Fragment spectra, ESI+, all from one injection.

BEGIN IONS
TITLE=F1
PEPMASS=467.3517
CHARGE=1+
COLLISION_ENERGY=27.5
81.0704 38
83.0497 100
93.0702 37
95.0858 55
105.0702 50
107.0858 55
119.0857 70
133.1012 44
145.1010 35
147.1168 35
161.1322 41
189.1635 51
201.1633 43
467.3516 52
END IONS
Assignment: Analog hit: methyl betulonate | C=C(C)C1CCC2(C(=O)OC)CCC3(C)C(CCC4C5(C)CCC(=O)C(C)(C)C5CCC43C)C12 | [M+H-H2O]+ | delta +15.9949 | +O. Ion formula C31H47O3+. Reads as an extra oxygen (hydroxylated or oxidized form). The scaffold is a hypothesis.
Annotated peaks: 467.3516 = precursor; 201.1633 = C15H21+; 189.1635 = C14H21+; 161.1322 = C12H17+; 147.1168 = C11H15+; 145.1010 = C11H13+; 133.1012 = C10H13+; 119.0857 = C9H11+; 107.0858 = C8H11+; 105.0702 = C8H9+; 95.0858 = C7H11+; 93.0702 = C7H9+; 83.0497 = C5H7O+; 81.0704 = C6H9+

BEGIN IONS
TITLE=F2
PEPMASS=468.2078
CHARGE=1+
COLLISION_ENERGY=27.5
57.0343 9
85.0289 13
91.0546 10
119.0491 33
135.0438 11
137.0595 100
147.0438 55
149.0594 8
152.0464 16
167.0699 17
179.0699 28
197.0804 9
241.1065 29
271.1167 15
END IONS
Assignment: Likely formula C19H30O12 ([M+NH4]+, ion C19H34NO12+). Likely class: Organooxygen compounds. (p = 1.00).
Annotated peaks: 241.1065 = C12H17O5+; 197.0804 = C10H13O4+; 179.0699 = C10H11O3+; 167.0699 = C9H11O3+; 152.0464 = C8H8O3+•; 149.0594 = C9H9O2+; 147.0438 = C9H7O2+; 137.0595 = C8H9O2+; 135.0438 = C8H7O2+; 119.0491 = C8H7O+; 91.0546 = C7H7+; 85.0289 = C4H5O2+; 57.0343 = C3H5O+

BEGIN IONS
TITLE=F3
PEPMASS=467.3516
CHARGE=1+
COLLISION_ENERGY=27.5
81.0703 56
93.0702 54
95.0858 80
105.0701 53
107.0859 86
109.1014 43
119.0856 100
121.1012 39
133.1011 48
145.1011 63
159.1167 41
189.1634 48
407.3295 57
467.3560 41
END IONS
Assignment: The ion is C31H47O3+. Likely class: Prenol lipids. (p = 0.99).
Annotated peaks: 467.3560 = precursor; 189.1634 = C14H21+; 159.1167 = C12H15+; 145.1011 = C11H13+; 133.1011 = C10H13+; 121.1012 = C9H13+; 119.0856 = C9H11+; 109.1014 = C8H13+; 107.0859 = C8H11+; 105.0701 = C8H9+; 95.0858 = C7H11+; 93.0702 = C7H9+; 81.0703 = C6H9+

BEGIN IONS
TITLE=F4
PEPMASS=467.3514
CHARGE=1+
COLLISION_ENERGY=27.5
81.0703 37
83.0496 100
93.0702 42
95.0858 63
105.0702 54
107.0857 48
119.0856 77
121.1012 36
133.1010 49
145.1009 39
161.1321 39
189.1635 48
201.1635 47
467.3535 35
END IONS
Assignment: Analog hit: methyl betulonate | C=C(C)C1CCC2(C(=O)OC)CCC3(C)C(CCC4C5(C)CCC(=O)C(C)(C)C5CCC43C)C12 | [M+H-H2O]+ | delta +15.9949 | +O. That gives C31H47O3+. Probably an extra oxygen (hydroxylated or oxidized form); the site is not known. The formula is firmer than the structure.
Annotated peaks: 467.3535 = precursor; 201.1635 = C15H21+; 189.1635 = C14H21+; 161.1321 = C12H17+; 145.1009 = C11H13+; 133.1010 = C10H13+; 121.1012 = C9H13+; 119.0856 = C9H11+; 107.0857 = C8H11+; 105.0702 = C8H9+; 95.0858 = C7H11+; 93.0702 = C7H9+; 83.0496 = C5H7O+; 81.0703 = C6H9+

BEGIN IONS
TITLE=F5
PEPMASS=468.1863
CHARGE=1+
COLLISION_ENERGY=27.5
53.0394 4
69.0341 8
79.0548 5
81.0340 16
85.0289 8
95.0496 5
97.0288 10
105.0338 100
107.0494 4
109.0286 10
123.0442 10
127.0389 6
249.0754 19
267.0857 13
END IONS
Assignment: Likely formula C22H26O10 ([M+NH4]+, ion C22H30NO10+). (p = 0.96).
Chance of each structure for C22H26O10 [M+NH4]+: O=C(OCC1OC(OCC(O)C(O)c2ccc(O)cc2)C(O)C(O)C1O)c1ccccc1 (0.29); O=C(OC1C(OC2OC=CC3C(O)C=C(CO)C23)OC(CO)C(O)C1O)c1ccccc1 (0.09); O=C(OCC1OC(OC2OC=CC3C(O)C=C(CO)C23)C(O)C(O)C1O)c1ccccc1 (in silico) (0.03); O=C(OCC1OC(OC2OC=CC3CC4OC4(CO)C32)C(O)C(O)C1O)c1ccccc1 (in silico) (0.03); other (0.56)
Annotated peaks: 267.0857 = C13H15O6+; 249.0754 = C13H13O5+; 127.0389 = C6H7O3+; 123.0442 = C7H7O2+; 109.0286 = C6H5O2+; 107.0494 = C7H7O+; 105.0338 = C7H5O+; 97.0288 = C5H5O2+; 95.0496 = C6H7O+; 85.0289 = C4H5O2+; 81.0340 = C5H5O+; 79.0548 = C6H7+; 69.0341 = C4H5O+; 53.0394 = C4H5+

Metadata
Organism listed for the study: Prunus persica
Instrument: Q Exactive
Dataset: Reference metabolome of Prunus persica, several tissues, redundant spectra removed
